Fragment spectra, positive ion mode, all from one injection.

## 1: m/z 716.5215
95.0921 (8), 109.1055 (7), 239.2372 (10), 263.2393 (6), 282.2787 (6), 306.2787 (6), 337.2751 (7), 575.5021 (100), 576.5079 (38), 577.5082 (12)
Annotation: phosphatidylethanolamine; PE 34:2; C39H74NO8P; [M+H]+. Only the total of carbons and double bonds is known. RT 482 s.
Peak formulas, by exact mass: m/z 239.2372 C16H31O+; m/z 263.2393 C18H31O+; m/z 282.2787 C18H36NO+; m/z 306.2787 C20H36NO+; m/z 337.2751 C21H37O3+

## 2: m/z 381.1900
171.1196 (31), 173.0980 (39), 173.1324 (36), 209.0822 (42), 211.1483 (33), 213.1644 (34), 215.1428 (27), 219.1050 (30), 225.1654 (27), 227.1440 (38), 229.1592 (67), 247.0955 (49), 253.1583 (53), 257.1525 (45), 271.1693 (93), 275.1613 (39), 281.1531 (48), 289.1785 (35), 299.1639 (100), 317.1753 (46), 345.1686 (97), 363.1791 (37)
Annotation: C20H29O7+; most likely C20H28O7 as [M+H]+. No structure assigned. Confidence 0.95. RT 227 s.
Peak formulas, by exact mass: m/z 173.0980 C12H13O+; m/z 173.1324 C13H17+; m/z 209.0822 C11H13O4+; m/z 211.1483 C16H19+; m/z 213.1644 C16H21+; m/z 215.1428 C15H19O+; m/z 225.1654 C17H21+; m/z 227.1440 C16H19O+; m/z 229.1592 C16H21O+; m/z 253.1583 C18H21O+; m/z 271.1693 C18H23O2+; m/z 281.1531 C19H21O2+; m/z 299.1639 C19H23O3+ loss of CH6O4; m/z 317.1753 C19H25O4+ loss of CH2O2 + H2O

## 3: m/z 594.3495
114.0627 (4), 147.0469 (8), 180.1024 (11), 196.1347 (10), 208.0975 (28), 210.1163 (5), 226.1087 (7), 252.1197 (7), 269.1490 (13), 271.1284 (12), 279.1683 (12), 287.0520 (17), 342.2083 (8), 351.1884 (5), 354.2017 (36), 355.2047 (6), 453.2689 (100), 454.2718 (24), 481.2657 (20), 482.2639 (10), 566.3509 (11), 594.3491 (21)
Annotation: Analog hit: Destruxin E2 | CC(C)C1NC(=O)C2CCCN2C(=O)C(CC2CO2)OC(=O)CCNC(=O)C(C)N(C)C(=O)C(C(C)C)N(C)C1=O | [M+H]+ | delta +14.0157 | +CH2. 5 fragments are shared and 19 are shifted. So [M+H]+ of C29H47N5O8. Most simply one more CH2 (methylated form or homolog), position undetermined. Treat the relationship as a lead only. RT 257 s.
Peak formulas, by exact mass: m/z 180.1024 C10H14NO2+; m/z 196.1347 C11H18NO2+; m/z 208.0975 C11H14NO3+; m/z 252.1197 C8H18N3O6+; m/z 279.1683 C10H23N4O5+; m/z 351.1884 C13H27N4O7+; m/z 481.2657 C23H37N4O7+; m/z 482.2639 C22H36N5O7+; m/z 594.3491 C29H48N5O8+ precursor

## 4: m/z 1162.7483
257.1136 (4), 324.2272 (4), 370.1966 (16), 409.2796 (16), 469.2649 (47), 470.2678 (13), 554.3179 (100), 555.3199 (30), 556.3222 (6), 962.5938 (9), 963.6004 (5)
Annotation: Formula only (level 4): C56H99N13O13, [M+H]+. RT 369 s.
Peak formulas, by exact mass: m/z 257.1136 C11H17N2O5+

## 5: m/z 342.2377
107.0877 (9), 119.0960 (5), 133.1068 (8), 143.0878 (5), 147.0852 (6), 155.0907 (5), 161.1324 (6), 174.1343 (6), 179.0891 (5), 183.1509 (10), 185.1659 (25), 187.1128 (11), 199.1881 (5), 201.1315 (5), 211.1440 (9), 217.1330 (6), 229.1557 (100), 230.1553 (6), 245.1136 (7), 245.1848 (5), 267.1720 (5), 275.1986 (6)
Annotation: C17H32N3O4+; most likely C17H31N3O4 as [M+H]+. No structure assigned. Confidence 0.91. RT 180 s.
Peak formulas, by exact mass: m/z 161.1324 C12H17+; m/z 183.1509 C10H19N2O+; m/z 185.1659 C10H21N2O+; m/z 187.1128 C13H15O+; m/z 211.1440 C11H19N2O2+; m/z 229.1557 C11H21N2O3+; m/z 230.1553 C15H20NO+; m/z 267.1720 C14H23N2O3+ loss of C3H9NO; m/z 275.1986 C13H27N2O4+ loss of C4H5N
Candidates for C17H31N3O4 [M+H]+, with the chance of each: diprotin A, CCC(C)C(N)C(=O)N1CCCC1C(=O)NC(C(=O)O)C(C)CC (0.30); Leu-Pro-Ile, CCC(C)C(NC(=O)C1CCCN1C(=O)C(N)CC(C)C)C(=O)O (0.05); Ile-Pro-Leu, CCC(C)C(N)C(=O)N1CCCC1C(=O)NC(CC(C)C)C(=O)O (0.03); something else (0.62)

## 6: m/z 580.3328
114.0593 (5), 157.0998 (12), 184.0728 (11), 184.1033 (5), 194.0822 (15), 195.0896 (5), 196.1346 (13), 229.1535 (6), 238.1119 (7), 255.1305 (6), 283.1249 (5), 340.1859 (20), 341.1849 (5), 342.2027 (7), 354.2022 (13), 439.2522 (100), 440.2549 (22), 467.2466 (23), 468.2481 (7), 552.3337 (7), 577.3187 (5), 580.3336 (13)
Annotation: C28H46N5O8+; most likely C28H45N5O8 as [M+H]+. No structure assigned. Class: Peptidomimetics. Confidence 0.95. RT 242 s.
Peak formulas, by exact mass: m/z 184.0728 C7H10N3O3+; m/z 194.0822 C10H12NO3+; m/z 195.0896 C8H11N4O2+; m/z 196.1346 C11H18NO2+; m/z 255.1305 C7H19N4O6+; m/z 341.1849 C15H25N4O5+; m/z 342.2027 C16H28N3O5+; m/z 467.2466 C26H33N3O5+•; m/z 580.3336 C28H46N5O8+ precursor

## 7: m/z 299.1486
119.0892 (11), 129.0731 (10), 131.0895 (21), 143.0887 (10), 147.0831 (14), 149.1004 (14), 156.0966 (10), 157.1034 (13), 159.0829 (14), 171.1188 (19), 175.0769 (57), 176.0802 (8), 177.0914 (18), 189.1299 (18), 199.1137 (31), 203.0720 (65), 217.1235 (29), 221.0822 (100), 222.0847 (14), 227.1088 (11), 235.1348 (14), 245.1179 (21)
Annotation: C15H22O6, seen as [M+H]+. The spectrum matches Hydroheptilidic-acid, C(O)C(=CC1C(C(C)C)CCC2(O)COC(=O)C12)C(=O)O (MSI level 2). A positional isomer or stereoisomer could give the same spectrum. Belongs to Lipids and lipid-like molecules > Prenol lipids. RT 188 s.
Peak formulas, by exact mass: m/z 171.1188 C13H15+; m/z 177.0914 C11H13O2+; m/z 199.1137 C14H15O+; m/z 203.0720 C12H11O3+ loss of C3H12O3; m/z 217.1235 C14H17O2+ loss of CH6O4; m/z 221.0822 C12H13O4+ loss of C3H10O2; m/z 227.1088 C15H15O2+ loss of H8O4; m/z 235.1348 C14H19O3+ loss of CH2O2 + H2O; m/z 245.1179 C15H17O3+ loss of 3 H2O

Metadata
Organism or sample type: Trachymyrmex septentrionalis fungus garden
MS platform: maXis
This injection: extract: dichloromethane:methanol 2:1; treatment: Trichoderma sp. JKS1884; material: fungus garden; time: day 4
Data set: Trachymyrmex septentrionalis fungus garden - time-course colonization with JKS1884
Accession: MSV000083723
